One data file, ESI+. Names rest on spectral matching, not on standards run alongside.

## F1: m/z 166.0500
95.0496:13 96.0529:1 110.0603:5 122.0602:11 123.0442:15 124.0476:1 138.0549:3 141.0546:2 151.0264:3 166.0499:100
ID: C8H7NO3, [M+H]+: Coixol or an isomer (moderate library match). COc1ccc2[nH]c(=O)oc2c1. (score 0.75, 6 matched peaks). Eluted at 142 s.
Fragment ions: m/z 166.0499 precursor; m/z 151.0264 C7H5NO3+•; m/z 138.0549 C7H8NO2+ (loss of CO); m/z 123.0442 C7H7O2+ (loss of HNCO); m/z 122.0602 C7H8NO+ (loss of CO2); m/z 110.0603 C6H8NO+ (loss of C2O2); m/z 95.0496 C6H7O+ (loss of C2HNO2)

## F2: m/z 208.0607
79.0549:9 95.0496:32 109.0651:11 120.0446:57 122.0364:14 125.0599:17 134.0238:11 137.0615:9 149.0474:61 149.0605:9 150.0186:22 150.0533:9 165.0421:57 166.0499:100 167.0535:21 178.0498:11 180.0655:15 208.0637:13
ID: Ion formula probably C10H10NO4+. (p = 0.81). Eluted at 143 s.
Fragment ions: m/z 180.0655 C9H10NO3+ (loss of CO); m/z 178.0498 C9H8NO3+ (loss of CH2O); m/z 166.0499 C8H8NO3+ (loss of C2H2O); m/z 165.0421 C8H7NO3+•; m/z 150.0186 C7H4NO3+ (loss of C3H6O); m/z 149.0605 C9H9O2+ (loss of CHNO2); m/z 149.0474 C8H7NO2+•; m/z 134.0238 C7H4NO2+ (loss of C3H6O2); m/z 125.0599 C7H9O2+ (loss of C3HNO2); m/z 122.0364 C7H6O2+•; m/z 120.0446 C7H6NO+ (loss of C3H4O3); m/z 109.0651 C7H9O+ (loss of C3HNO3); m/z 95.0496 C6H7O+ (loss of C4H3NO3); m/z 79.0549 C6H7+ (loss of C4H3NO4)

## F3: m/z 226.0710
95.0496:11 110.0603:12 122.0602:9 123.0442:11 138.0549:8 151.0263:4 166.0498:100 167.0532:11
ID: Ion formula C10H12NO5+; adduct and structure open. (p = 1.00). Eluted at 143 s.
Fragment ions: m/z 166.0498 C8H8NO3+ (loss of C2H4O2); m/z 138.0549 C7H8NO2+ (loss of C3H4O3); m/z 123.0442 C7H7O2+ (loss of C3H5NO3); m/z 122.0602 C7H8NO+ (loss of C3H4O4); m/z 110.0603 C6H8NO+ (loss of C4H4O4); m/z 95.0496 C6H7O+ (loss of C4H5NO4)

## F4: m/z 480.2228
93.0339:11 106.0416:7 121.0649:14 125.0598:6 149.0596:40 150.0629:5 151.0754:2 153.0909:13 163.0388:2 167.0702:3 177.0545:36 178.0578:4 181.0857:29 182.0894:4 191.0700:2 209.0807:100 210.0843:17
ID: Ion C24H34NO9+, likely [M+NH4]+ of C24H30O9; structure open. (p = 0.96). Eluted at 144 s.
Fragment ions: m/z 209.0807 C11H13O4+; m/z 181.0857 C10H13O3+; m/z 177.0545 C10H9O3+; m/z 153.0909 C9H13O2+; m/z 149.0596 C9H9O2+; m/z 125.0598 C7H9O2+; m/z 121.0649 C8H9O+; m/z 93.0339 C6H5O+

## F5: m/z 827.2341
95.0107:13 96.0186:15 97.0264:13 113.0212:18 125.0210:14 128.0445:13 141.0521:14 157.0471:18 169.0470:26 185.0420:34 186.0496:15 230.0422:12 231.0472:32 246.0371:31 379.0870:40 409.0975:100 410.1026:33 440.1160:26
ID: No annotation. Eluted at 145 s.

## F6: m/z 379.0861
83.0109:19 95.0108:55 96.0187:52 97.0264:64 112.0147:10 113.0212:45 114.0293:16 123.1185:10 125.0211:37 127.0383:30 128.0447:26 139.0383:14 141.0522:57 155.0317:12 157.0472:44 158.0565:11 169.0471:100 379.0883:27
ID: Not annotated. Eluted at 145 s.

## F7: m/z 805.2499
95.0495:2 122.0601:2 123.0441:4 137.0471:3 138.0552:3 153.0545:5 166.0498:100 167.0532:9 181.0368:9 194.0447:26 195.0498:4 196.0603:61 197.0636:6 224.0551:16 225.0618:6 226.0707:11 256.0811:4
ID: No annotation. Eluted at 146 s.

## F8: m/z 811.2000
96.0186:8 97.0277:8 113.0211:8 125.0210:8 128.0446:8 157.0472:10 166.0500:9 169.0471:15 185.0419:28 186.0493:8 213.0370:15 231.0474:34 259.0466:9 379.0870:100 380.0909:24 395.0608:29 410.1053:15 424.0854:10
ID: Unknown. Eluted at 146 s.

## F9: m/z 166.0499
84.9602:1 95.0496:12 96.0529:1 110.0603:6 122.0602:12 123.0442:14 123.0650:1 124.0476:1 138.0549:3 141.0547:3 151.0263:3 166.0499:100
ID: Formula C8H7NO3, ion [M+H]+. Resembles Coixol (COc1ccc2[nH]c(=O)oc2c1) but not peak for peak; possibly an isomer. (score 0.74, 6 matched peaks) Co-elutes with F7, which gives this ion as a fragment: possibly formed in the source. Eluted at 147 s.
Fragment ions: m/z 166.0499 precursor; m/z 151.0263 C7H5NO3+•; m/z 138.0549 C7H8NO2+ (loss of CO); m/z 123.0442 C7H7O2+ (loss of HNCO); m/z 122.0602 C7H8NO+ (loss of CO2); m/z 110.0603 C6H8NO+ (loss of C2O2); m/z 95.0496 C6H7O+ (loss of C2HNO2)

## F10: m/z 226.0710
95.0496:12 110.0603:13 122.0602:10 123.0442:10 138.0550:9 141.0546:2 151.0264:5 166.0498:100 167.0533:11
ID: Ion formula C10H12NO5+; adduct and structure open. (p = 1.00). Eluted at 148 s.
Fragment ions: m/z 166.0498 C8H8NO3+ (loss of C2H4O2); m/z 138.0550 C7H8NO2+ (loss of C3H4O3); m/z 123.0442 C7H7O2+ (loss of C3H5NO3); m/z 122.0602 C7H8NO+ (loss of C3H4O4); m/z 110.0603 C6H8NO+ (loss of C4H4O4); m/z 95.0496 C6H7O+ (loss of C4H5NO4)

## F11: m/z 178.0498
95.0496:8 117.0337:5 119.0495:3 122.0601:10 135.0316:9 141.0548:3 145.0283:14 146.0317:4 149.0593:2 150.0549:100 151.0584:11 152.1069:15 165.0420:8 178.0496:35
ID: Ion formula C9H8NO3+; adduct and structure open. (p = 1.00). Eluted at 149 s.
Fragment ions: m/z 178.0496 precursor; m/z 150.0549 C8H8NO2+ (loss of CO); m/z 122.0601 C7H8NO+ (loss of C2O2); m/z 117.0337 C8H5O+ (loss of CH3NO2); m/z 95.0496 C6H7O+ (loss of C3HNO2)

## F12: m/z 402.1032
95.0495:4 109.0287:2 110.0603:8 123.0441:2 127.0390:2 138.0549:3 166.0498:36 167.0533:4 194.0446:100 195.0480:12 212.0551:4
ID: Ion C16H20NO11+, likely [M+H]+ of C16H19NO11; structure open. (p = 0.99). Eluted at 150 s.
Fragment ions: m/z 212.0551 C9H10NO5+ (loss of C7H10O6); m/z 194.0446 C9H8NO4+; m/z 166.0498 C8H8NO3+; m/z 110.0603 C6H8NO+

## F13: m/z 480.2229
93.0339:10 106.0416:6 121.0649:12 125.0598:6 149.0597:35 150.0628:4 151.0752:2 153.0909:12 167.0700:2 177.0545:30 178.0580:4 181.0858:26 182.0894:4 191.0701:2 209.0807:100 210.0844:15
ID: Ion C24H34NO9+, likely [M+NH4]+ of C24H30O9; structure open. (p = 0.96). Eluted at 150 s.
Fragment ions: m/z 209.0807 C11H13O4+; m/z 181.0858 C10H13O3+; m/z 177.0545 C10H9O3+; m/z 153.0909 C9H13O2+; m/z 149.0597 C9H9O2+; m/z 125.0598 C7H9O2+; m/z 121.0649 C8H9O+; m/z 93.0339 C6H5O+

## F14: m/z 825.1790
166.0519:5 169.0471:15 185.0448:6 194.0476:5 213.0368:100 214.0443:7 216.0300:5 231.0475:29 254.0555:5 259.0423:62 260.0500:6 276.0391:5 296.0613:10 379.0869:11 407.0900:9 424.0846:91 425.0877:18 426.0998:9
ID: Unknown. Eluted at 150 s.

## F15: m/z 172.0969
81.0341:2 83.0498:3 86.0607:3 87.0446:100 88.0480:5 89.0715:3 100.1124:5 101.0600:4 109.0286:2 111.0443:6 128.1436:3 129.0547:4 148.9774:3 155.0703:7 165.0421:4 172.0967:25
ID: Ion formula C8H14NO3+; adduct and structure open. (p = 0.99). Eluted at 151 s.
Fragment ions: m/z 172.0967 precursor; m/z 155.0703 C8H11O3+ (loss of NH3); m/z 111.0443 C6H7O2+ (loss of C2H7NO); m/z 100.1124 C6H14N+ (loss of C2O3); m/z 87.0446 C4H7O2+ (loss of C4H7NO)

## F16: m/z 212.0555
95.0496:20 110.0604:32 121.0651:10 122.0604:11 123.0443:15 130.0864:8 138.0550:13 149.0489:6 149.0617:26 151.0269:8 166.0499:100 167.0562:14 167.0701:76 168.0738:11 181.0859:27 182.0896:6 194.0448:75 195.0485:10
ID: Ion C9H10NO5+, likely [M+H]+ of C9H9NO5; structure open. (p = 0.96). Eluted at 153 s.
Fragment ions: m/z 194.0448 C9H8NO4+ (loss of H2O); m/z 166.0499 C8H8NO3+ (loss of CH2O2); m/z 138.0550 C7H8NO2+ (loss of C2H2O3); m/z 123.0443 C7H7O2+ (loss of C2H3NO3); m/z 122.0604 C7H8NO+ (loss of C2H2O4); m/z 121.0651 C8H9O+ (loss of CHNO4); m/z 110.0604 C6H8NO+ (loss of C3H2O4); m/z 95.0496 C6H7O+ (loss of C3H3NO4)
Possible structures for C9H9NO5 [M+H]+ (probability): DIMBOA, COc1ccc2c(c1)OC(O)C(=O)N2O: 32%; other: 68%

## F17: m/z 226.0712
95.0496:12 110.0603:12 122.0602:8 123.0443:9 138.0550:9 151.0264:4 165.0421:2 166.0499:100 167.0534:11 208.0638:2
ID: C10H11NO5, [M+H]+: HDMBOA or an isomer (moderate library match). COc1ccc2c(c1)OC(O)C(=O)N2OC. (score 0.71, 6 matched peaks). Eluted at 154 s.
Fragment ions: m/z 166.0499 C8H8NO3+ (loss of C2H4O2); m/z 138.0550 C7H8NO2+ (loss of C3H4O3); m/z 122.0602 C7H8NO+ (loss of C3H4O4); m/z 110.0603 C6H8NO+ (loss of C4H4O4)

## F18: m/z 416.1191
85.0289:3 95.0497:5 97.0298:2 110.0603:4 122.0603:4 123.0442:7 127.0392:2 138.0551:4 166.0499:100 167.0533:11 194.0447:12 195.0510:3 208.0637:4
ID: Ion C17H22NO11+, likely [M+H]+ of C17H21NO11; structure open. (p = 0.93). Eluted at 155 s.
Fragment ions: m/z 194.0447 C9H8NO4+; m/z 166.0499 C8H8NO3+; m/z 138.0551 C7H8NO2+; m/z 123.0442 C7H7O2+; m/z 95.0497 C6H7O+

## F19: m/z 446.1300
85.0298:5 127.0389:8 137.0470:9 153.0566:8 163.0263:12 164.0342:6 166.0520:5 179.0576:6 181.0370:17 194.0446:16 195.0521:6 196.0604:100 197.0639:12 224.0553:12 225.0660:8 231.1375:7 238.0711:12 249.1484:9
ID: Ion C18H24NO12+, likely [M+H]+ of C18H23NO12; structure open. (p = 0.91). Eluted at 156 s.
Fragment ions: m/z 249.1484 C15H21O3+ (loss of C3H3NO9); m/z 238.0711 C11H12NO5+; m/z 231.1375 C15H19O2+; m/z 224.0553 C10H10NO5+; m/z 196.0604 C9H10NO4+; m/z 194.0446 C9H8NO4+; m/z 181.0370 C8H7NO4+•; m/z 164.0342 C8H6NO3+; m/z 163.0263 C8H5NO3+•; m/z 127.0389 C6H7O3+

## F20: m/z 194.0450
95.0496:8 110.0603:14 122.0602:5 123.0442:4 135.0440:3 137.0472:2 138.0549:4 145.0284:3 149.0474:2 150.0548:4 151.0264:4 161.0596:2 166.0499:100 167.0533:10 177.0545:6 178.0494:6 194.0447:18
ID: Ion formula C9H8NO4+; adduct and structure open. (p = 1.00). Eluted at 157 s.
Fragment ions: m/z 194.0447 precursor; m/z 166.0499 C8H8NO3+ (loss of CO); m/z 123.0442 C7H7O2+ (loss of C2HNO2); m/z 122.0602 C7H8NO+ (loss of C2O3); m/z 110.0603 C6H8NO+ (loss of C3O3); m/z 95.0496 C6H7O+ (loss of C3HNO3)

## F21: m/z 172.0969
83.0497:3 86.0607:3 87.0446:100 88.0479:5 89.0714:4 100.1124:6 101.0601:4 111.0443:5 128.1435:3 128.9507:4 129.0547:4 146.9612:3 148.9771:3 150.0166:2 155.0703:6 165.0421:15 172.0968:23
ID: Ion formula C8H14NO3+; adduct and structure open. (p = 0.99). Eluted at 157 s.
Fragment ions: m/z 172.0968 precursor; m/z 155.0703 C8H11O3+ (loss of NH3); m/z 129.0547 C6H9O3+ (loss of C2H5N); m/z 111.0443 C6H7O2+ (loss of C2H7NO); m/z 100.1124 C6H14N+ (loss of C2O3); m/z 87.0446 C4H7O2+ (loss of C4H7NO)

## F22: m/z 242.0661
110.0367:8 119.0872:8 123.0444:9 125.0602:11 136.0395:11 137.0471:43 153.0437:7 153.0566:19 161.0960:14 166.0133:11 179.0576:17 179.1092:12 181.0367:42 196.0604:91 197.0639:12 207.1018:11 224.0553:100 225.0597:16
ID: Ion formula C10H12NO6+; adduct and structure open. (p = 1.00). Eluted at 158 s.
Fragment ions: m/z 224.0553 C10H10NO5+ (loss of H2O); m/z 196.0604 C9H10NO4+ (loss of CH2O2); m/z 181.0367 C8H7NO4+•; m/z 179.0576 C9H9NO3+•; m/z 166.0133 C7H4NO4+ (loss of C3H8O2); m/z 137.0471 C7H7NO2+•; m/z 136.0395 C7H6NO2+ (loss of C3H6O4); m/z 125.0602 C7H9O2+ (loss of C3H3NO4); m/z 123.0444 C7H7O2+ (loss of C3H5NO4)

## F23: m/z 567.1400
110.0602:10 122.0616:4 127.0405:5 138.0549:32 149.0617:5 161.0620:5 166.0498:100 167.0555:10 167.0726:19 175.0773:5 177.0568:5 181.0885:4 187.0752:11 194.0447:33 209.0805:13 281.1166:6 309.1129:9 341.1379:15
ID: Not annotated. Eluted at 159 s.

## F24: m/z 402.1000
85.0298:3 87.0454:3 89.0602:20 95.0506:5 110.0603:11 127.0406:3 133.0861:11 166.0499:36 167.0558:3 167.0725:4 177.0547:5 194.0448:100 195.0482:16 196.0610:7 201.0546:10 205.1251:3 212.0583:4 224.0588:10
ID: Not annotated. Eluted at 162 s.

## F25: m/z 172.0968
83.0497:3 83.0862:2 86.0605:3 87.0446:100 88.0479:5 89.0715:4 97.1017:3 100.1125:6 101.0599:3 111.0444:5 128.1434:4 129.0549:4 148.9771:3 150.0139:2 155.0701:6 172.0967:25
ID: Ion formula C8H14NO3+; adduct and structure open. (p = 0.99). Eluted at 163 s.
Fragment ions: m/z 172.0967 precursor; m/z 155.0701 C8H11O3+ (loss of NH3); m/z 111.0444 C6H7O2+ (loss of C2H7NO); m/z 100.1125 C6H14N+ (loss of C2O3); m/z 87.0446 C4H7O2+ (loss of C4H7NO)

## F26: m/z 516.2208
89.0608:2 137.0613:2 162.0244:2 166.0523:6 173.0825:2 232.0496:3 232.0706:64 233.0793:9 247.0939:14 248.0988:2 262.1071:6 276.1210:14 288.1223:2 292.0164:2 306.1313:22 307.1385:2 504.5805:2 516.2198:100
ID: Ion C25H35NNaO9+, likely [M+Na]+ of C25H35NO9; structure open. (p = 0.91). Eluted at 163 s.
Fragment ions: m/z 516.2198 precursor; m/z 306.1313 C14H21NNaO5+; m/z 276.1210 C13H19NNaO4+; m/z 247.0939 C12H16NaO4+; m/z 233.0793 C11H14NaO4+; m/z 232.0706 C11H13NaO4+•
Possible structures for C25H35NO9 [M+Na]+ (probability): COc1cc(C(NCCO)C(CO)Oc2c(OC)cc(C=CCO)cc2OC)cc(OC)c1OC: 44%; COc1cc(C(C(CO)Oc2c(OC)cc(C=CCO)cc2OC)N(C)CCO)cc(OC)c1O (in silico): 4%; other: 52%

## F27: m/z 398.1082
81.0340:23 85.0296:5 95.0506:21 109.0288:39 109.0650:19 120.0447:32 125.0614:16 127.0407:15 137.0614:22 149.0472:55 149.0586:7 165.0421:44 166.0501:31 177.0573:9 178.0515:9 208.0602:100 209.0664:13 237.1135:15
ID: Ion formula C17H20NO10+; adduct and structure open. This ion alone may not settle the call. (p = 0.91). Eluted at 165 s.
Fragment ions: m/z 237.1135 C13H17O4+ (loss of C4H3NO6); m/z 208.0602 C10H10NO4+ (loss of C7H10O6); m/z 166.0501 C8H8NO3+; m/z 165.0421 C8H7NO3+•; m/z 149.0472 C8H7NO2+•; m/z 120.0447 C7H6NO+; m/z 109.0650 C7H9O+; m/z 109.0288 C6H5O2+; m/z 85.0296 C4H5O2+; m/z 81.0340 C5H5O+

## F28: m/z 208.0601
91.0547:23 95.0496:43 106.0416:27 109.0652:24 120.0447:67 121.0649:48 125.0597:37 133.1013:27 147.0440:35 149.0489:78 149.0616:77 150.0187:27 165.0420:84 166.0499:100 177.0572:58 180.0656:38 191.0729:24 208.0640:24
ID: Ion formula C10H10NO4+; adduct and structure open. This ion alone may not settle the call. (p = 0.93). Eluted at 165 s.
Fragment ions: m/z 180.0656 C9H10NO3+ (loss of CO); m/z 166.0499 C8H8NO3+ (loss of C2H2O); m/z 165.0420 C8H7NO3+•; m/z 150.0187 C7H4NO3+ (loss of C3H6O); m/z 147.0440 C9H7O2+ (loss of CH3NO2); m/z 125.0597 C7H9O2+ (loss of C3HNO2); m/z 121.0649 C8H9O+ (loss of C2HNO3); m/z 120.0447 C7H6NO+ (loss of C3H4O3); m/z 109.0652 C7H9O+ (loss of C3HNO3); m/z 106.0416 C7H6O+•; m/z 95.0496 C6H7O+ (loss of C4H3NO3); m/z 91.0547 C7H7+ (loss of C3H3NO4)

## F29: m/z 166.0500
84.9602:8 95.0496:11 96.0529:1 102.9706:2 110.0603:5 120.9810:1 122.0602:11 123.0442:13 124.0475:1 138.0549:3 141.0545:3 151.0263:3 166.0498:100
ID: Ion formula C8H8NO3+; adduct and structure open. Possibly formed in the source. (p = 1.00). Eluted at 165 s.
Fragment ions: m/z 166.0498 precursor; m/z 151.0263 C7H5NO3+•; m/z 138.0549 C7H8NO2+ (loss of CO); m/z 123.0442 C7H7O2+ (loss of HNCO); m/z 122.0602 C7H8NO+ (loss of CO2); m/z 110.0603 C6H8NO+ (loss of C2O2); m/z 95.0496 C6H7O+ (loss of C2HNO2)

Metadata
Species: Zea mays
Mass spectrometer: Q-Exactive
This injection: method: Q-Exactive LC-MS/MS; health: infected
Study: 3D-Maize I
Accession: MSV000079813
